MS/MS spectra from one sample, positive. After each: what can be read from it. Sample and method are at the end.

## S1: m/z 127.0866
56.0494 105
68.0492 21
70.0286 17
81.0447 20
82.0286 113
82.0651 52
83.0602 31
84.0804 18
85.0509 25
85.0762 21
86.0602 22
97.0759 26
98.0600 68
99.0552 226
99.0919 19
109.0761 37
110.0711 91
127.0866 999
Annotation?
C6H11N2O+; most likely C6H10N2O as [M+H]+. No structure assigned. Retention time: 321 s. CE 35.
Peaks: 56.0494 = C3H6N+ (loss of C3H5NO); 68.0492 = C4H6N+ (loss of C2H5NO); 70.0286 = C3H4NO+ (loss of C3H7N); 81.0447 = C4H5N2+ (loss of C2H6O); 82.0286 = C4H4NO+ (loss of C2H7N); 82.0651 = C5H8N+ (loss of CH3NO); 83.0602 = C4H7N2+ (loss of C2H4O); 84.0804 = C5H10N+ (loss of HNCO); 85.0762 = C4H9N2+ (loss of C2H2O); 86.0602 = C4H8NO+ (loss of C2H3N); 97.0759 = C5H9N2+ (loss of CH2O); 98.0600 = C5H8NO+ (loss of CH3N); 99.0552 = C4H7N2O+ (loss of C2H4); 99.0919 = C5H11N2+ (loss of CO); 109.0761 = C6H9N2+ (loss of H2O); 127.0866 = C6H11N2O+ precursor

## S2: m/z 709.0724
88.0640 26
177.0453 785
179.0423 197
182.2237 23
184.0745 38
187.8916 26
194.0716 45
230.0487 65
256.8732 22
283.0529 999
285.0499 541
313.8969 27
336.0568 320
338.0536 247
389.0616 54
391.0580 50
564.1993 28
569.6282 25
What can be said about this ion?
No confident match or formula. Retention time: 323 s. CE 35.

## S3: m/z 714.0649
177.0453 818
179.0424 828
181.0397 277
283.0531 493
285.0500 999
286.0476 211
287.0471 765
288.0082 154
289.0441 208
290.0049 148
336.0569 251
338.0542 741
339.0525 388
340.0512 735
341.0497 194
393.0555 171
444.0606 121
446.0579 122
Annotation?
Unknown. Retention time: 337 s. CE 35.

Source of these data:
Source: Homo sapiens
Instrument: Thermo Orbitrap Fusion Lumos Tribrid
Sample: clinical group: leukemia; material: pre-infusion CD19 CAR-T cells; method: HILIC positive mode; outcome: Short term responders; sample source: CAR-T cells
Title: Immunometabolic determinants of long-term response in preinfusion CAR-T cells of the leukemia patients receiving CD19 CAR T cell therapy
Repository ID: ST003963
